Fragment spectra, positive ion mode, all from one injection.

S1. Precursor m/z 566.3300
strong (>30%): 423.154
medium (5-30%): 152.947 209.031 285.032 422.171 [C19H30NNaO6P+] 549.305 [C27H47N2NaO6P+]
weak (<5%): 165.026 291.181 297.064 329.047 335.213 548.356
ID: Formula C27H50N3O6P ([M+Na]+), rings plus double bonds: 5. No structure assigned. RT 1073 s.

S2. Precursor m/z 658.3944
strong (>30%): 111.044 [C6H7O2+] 129.054 [C6H9O3+] 135.080 [C9H11O+] 173.096 [C12H13O+] 185.117 [C10H17O3+] 191.106 [C12H15O2+] 259.154 [C13H23O5+] 289.179 [C18H25O3+]
medium (5-30%): 99.080 [C6H11O+] 101.060 [C5H9O2+] 133.065 [C9H9O+] 147.065 [C6H11O4+] 155.106 [C9H15O2+] 161.096 [C11H13O+] 185.081 [C9H13O4+] 203.091 [C9H15O5+] 209.117 [C12H17O3+] 305.153 [C21H21O2+] 323.163 [C21H23O3+] 335.148 [C18H23O6+] 375.216 [C22H31O5+]
weak (<5%): 293.153 [C20H21O2+] 301.143 451.211
ID: Likely formula C37H52O9 ([M+NH4]+, ion C37H56NO9+). Likely class: Benzene and substituted derivatives. RT 1116 s.

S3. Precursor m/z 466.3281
strong (>30%): 104.107 [C5H14NO+] 466.329 [C23H49NO6P+ (precursor)]
medium (5-30%): 181.026 [C5H10O5P+] 184.073 [C5H15NO4P+] 240.100 [C8H19NO5P+]
weak (<5%): 125.000 [C2H6O4P+] 185.077 325.274 [C20H37O3+] 365.266 419.268
ID: Likely formula C23H48NO6P ([M+H]+, ion C23H49NO6P+). RT 983 s.

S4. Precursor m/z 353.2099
strong (>30%): 353.210 [C23H29O3+ (precursor)]
medium (5-30%): 255.138 [C17H19O2+] 297.146 311.200 [C21H27O2+]
weak (<5%): 95.085 [C7H11+] 109.101 [C8H13+] 133.065 [C9H9O+] 195.138 [C12H19O2+] 229.122 [C15H17O2+] 243.138 245.116 [C15H17O3+] 269.153 [C18H21O2+] 270.278 293.190 [C21H25O+] 296.140 [C19H20O3+•] 297.176 309.184 [C21H25O2+] 325.216 [C22H29O2+] 335.199 [C23H27O2+]
ID: Composition C23H29O3+; not identified further. RT 805 s.

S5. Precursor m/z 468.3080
strong (>30%): 327.289 [C20H39O3+]
medium (5-30%): 184.073 [C5H15NO4P+] 225.112 [C12H17O4+] 270.279 [C17H36NO+] 286.165 296.295 [C19H38NO+] 432.313 450.358
weak (<5%): 104.107 133.085 143.106 155.010 268.153 315.228 397.305 398.309
ID: Composition C22H47NO7P+; not identified further. RT 1210 s.

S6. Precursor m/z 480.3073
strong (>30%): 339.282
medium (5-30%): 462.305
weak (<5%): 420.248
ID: Composition C23H47NO7P+; not identified further. RT 1079 s.

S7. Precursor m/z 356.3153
strong (>30%): 116.071 [C5H10NO2+] 266.284 [C18H36N+] 294.315 [C20H40N+] 338.305 [C21H40NO2+]
medium (5-30%): 90.055 [C3H8NO2+] 95.086 [C7H11+] 97.101 [C7H13+] 102.055 [C4H8NO2+] 109.101 [C8H13+] 111.117 [C8H15+] 123.117 [C9H15+] 286.009
weak (<5%): 137.133 249.258 264.268 285.010 292.262 356.319 [C21H42NO3+ (precursor)]
ID: Likely formula C21H41NO3 ([M+H]+, ion C21H42NO3+). RT 1360 s.

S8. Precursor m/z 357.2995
strong (>30%): 95.086 [C7H11+] 97.101 [C7H13+] 109.101 [C8H13+] 121.101 [C9H13+] 135.117 [C10H15+] 149.132 [C11H17+] 247.242 [C18H31+] 265.252 [C18H33O+] 287.007 301.179 339.290 [C21H39O3+]
medium (5-30%): 91.057 93.070 [C7H9+] 97.065 [C6H9O+] 107.086 [C8H11+] 111.117 [C8H15+] 113.060 [C6H9O2+] 123.117 [C9H15+] 125.096 [C8H13O+] 129.054 [C6H9O3+] 137.132 [C10H17+] 139.112 [C9H15O+] 151.147 [C11H19+] 153.127 [C10H17O+] 163.148 [C12H19+] 165.164 [C12H21+] 177.163 [C13H21+] 245.117 259.169 270.279 285.010 286.008 299.201 301.142 301.216 339.261
ID: Likely formula C21H40O4 ([M+H]+, ion C21H41O4+). RT 1341 s.

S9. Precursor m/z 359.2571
strong (>30%): 91.054 [C7H7+] 93.070 [C7H9+] 95.085 [C7H11+] 105.070 [C8H9+] 107.085 [C8H11+] 109.101 [C8H13+] 117.070 [C9H9+] 119.085 [C9H11+] 121.101 [C9H13+] 129.054 [C6H9O3+] 131.085 [C10H11+] 133.101 [C10H13+] 145.101 [C11H13+] 159.117 [C12H15+] 341.211 359.256 [C23H35O3+ (precursor)]
medium (5-30%): 97.065 [C6H9O+] 123.080 [C8H11O+] 129.070 [C10H9+] 135.080 [C9H11O+] 135.116 [C10H15+] 143.085 [C11H11+] 147.117 [C11H15+] 157.101 [C12H13+] 161.095 [C11H13O+] 161.132 [C12H17+] 169.101 [C13H13+] 171.117 [C13H15+] 173.132 [C13H17+] 183.117 [C14H15+] 185.132 [C14H17+] 187.148 [C14H19+] 197.132 [C15H17+] 201.164 [C15H21+] 238.049 267.211 [C20H27+]
ID: Composition C23H35O3+; not identified further. RT 827 s.

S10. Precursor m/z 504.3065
strong (>30%): 163.015 [C5H8O4P+] 363.289 [C23H39O3+] 403.177 445.271 [C23H42O6P+]
medium (5-30%): 93.070 [C7H9+] 95.085 [C7H11+] 104.107 [C5H14NO+] 107.085 [C8H11+] 109.101 [C8H13+] 120.966 121.101 [C9H13+] 123.117 [C9H15+] 125.000 [C2H6O4P+] 129.054 [C6H9O3+] 135.117 [C10H15+] 145.101 [C11H13+] 159.117 [C12H15+] 164.008 181.026 [C5H10O5P+] 184.073 [C5H15NO4P+] 195.003 205.195 [C15H25+] 265.252 [C18H33O+] 271.242 [C20H31+] 332.294 [C22H38NO+] 340.293 341.294 356.215 404.180 460.251 461.254 467.289 468.292
weak (<5%): 131.086 [C10H11+] 149.132 [C11H17+] 240.099 [C8H19NO5P+]
ID: Composition C25H47NO7P+; not identified further. RT 1080 s.

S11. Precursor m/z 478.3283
strong (>30%): 478.330 [C24H49NO6P+ (precursor)]
medium (5-30%): 163.015 [C5H8O4P+] 419.256 [C21H40O6P+]
weak (<5%): 95.086 125.000 [C2H6O4P+] 181.026 [C5H10O5P+] 184.073 [C5H15NO4P+] 239.237 [C16H31O+] 283.263 [C18H35O2+] 420.259
ID: Composition C24H49NO6P+; not identified further. Likely class: Glycerophospholipids. RT 1062 s.

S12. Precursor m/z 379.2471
strong (>30%): 163.112 [C11H15O+] 219.174 [C15H23O+] 323.185 [C18H27O5+]
medium (5-30%): 101.060 [C5H9O2+] 107.049 [C7H7O+] 149.059 [C9H9O2+] 161.081 [C7H13O4+] 267.122 [C14H19O5+] 379.248 [C22H35O5+ (precursor)]
weak (<5%): 159.080 205.122
ID: Ion formula probably C22H35O5+. RT 641 s.
Chance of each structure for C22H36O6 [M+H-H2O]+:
- CC(C)(C)c1cc(CCC(=O)OCC(CO)(CO)CO)cc(C(C)(C)C)c1O, p=0.30
- not listed, p=0.70

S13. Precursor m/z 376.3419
strong (>30%): 376.342 [C21H46NO4+ (precursor)]
medium (5-30%): 284.295 [C18H38NO+] 316.232
weak (<5%): 104.071 [C4H10NO2+] 115.075 [C6H11O2+] 116.079 166.107 [C6H16NO4+] 245.151 246.154 249.110 305.172 315.229 328.321 [C20H42NO2+] 358.332 [C21H44NO3+]
ID: Composition C21H46NO4+; not identified further. RT 1010 s.
Chance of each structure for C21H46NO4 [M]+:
- CCCCCCCCCCCCCCC[N+](CO)(CCO)CC(O)CO (in silico), p=0.06
- CCCCCCCCCCCCCCC[N+](CCO)(CCO)CC(O)O (in silico), p=0.04
- not listed, p=0.90

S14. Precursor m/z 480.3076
strong (>30%): 104.107 [C5H14NO+] 339.289 [C21H39O3+]
medium (5-30%): 181.026 [C5H10O5P+] 184.073 [C5H15NO4P+] 226.253 [C15H32N+] 240.099 [C8H19NO5P+] 308.294 [C20H38NO+]
weak (<5%): 125.000 244.263 [C15H34NO+] 265.252
ID: Composition C23H47NO7P+; not identified further. RT 1258 s.

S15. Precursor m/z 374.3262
strong (>30%): 90.055 [C3H8NO2+] 95.086 [C7H11+] 97.101 [C7H13+] 109.101 [C8H13+] 123.116 [C9H15+] 132.065 [C5H10NO3+] 266.283 [C18H36N+] 284.294 [C18H38NO+] 294.315 [C20H40N+] 310.274 [C19H36NO2+] 356.316 [C21H42NO3+]
medium (5-30%): 102.055 [C4H8NO2+] 111.117 [C8H15+] 116.071 [C5H10NO2+] 122.943 129.172 137.132 [C10H17+] 142.086 [C7H12NO2+] 156.103 180.143 183.074 198.146 212.760 239.122 240.197 249.257 [C18H33+] 254.284 [C17H36N+] 257.051 260.062 268.300 [C18H38N+] 312.324 [C20H42NO+] 315.827 328.284 [C19H38NO3+] 338.306 [C21H40NO2+]
weak (<5%): 122.036 125.863
ID: Composition C21H44NO4+; not identified further. RT 1387 s.

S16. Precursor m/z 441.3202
strong (>30%): 121.065 [C8H9O+] 133.086 165.091 [C10H13O2+] 247.205 [C17H27O+] 291.231 [C19H31O2+]
medium (5-30%): 135.080 [C9H11O+] 147.080 [C10H11O+] 149.096 [C10H13O+] 177.112 209.117 [C12H17O3+] 315.180 [C16H27O6+]
weak (<5%): 93.070 119.049 163.111 227.128 271.155 331.224 351.205 381.218
ID: Likely formula C25H44O6 ([M+H]+, ion C25H45O6+). RT 990 s.
Chance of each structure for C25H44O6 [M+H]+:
- CCCCCCC(C)(C)c1ccc(OCCOCCOCCOCCOCCO)cc1, p=0.23
- CCCCCCCCCc1ccc(OCCOCCOCCOCCOCCO)cc1, p=0.22
- not listed, p=0.55

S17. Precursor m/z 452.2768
strong (>30%): 311.257 [C19H35O3+]
medium (5-30%): 104.107
weak (<5%): 121.101 135.117 181.026 184.073 237.221 240.099 [C8H19NO5P+]
ID: LPE 16:1, C21H42NO7P, [M+H]+; lysophosphatidylethanolamine by its class-specific fragments. Double-bond position and branching are not determined. RT 893 s.

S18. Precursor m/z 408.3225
strong (>30%): 408.323 [C21H47NO4P+ (precursor)]
medium (5-30%): 125.000 [C2H6O4P+] 184.073 [C5H15NO4P+]
ID: Composition C21H47NO4P+; not identified further. RT 1092 s.

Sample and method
Source: Homo sapiens
MS platform: LTQ Orbitrap Velos
Preparation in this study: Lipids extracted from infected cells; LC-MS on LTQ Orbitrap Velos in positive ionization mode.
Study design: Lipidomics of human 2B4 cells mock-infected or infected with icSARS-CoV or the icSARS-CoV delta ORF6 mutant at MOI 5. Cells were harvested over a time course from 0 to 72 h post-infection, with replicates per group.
Material: cells
Strain: 2B4
Treatment: mock infection
Time: 72 h post-infection
Dose: MOI 5
Method: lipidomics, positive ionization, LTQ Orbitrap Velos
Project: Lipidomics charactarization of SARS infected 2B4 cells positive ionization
Keywords: proteomics
MassIVE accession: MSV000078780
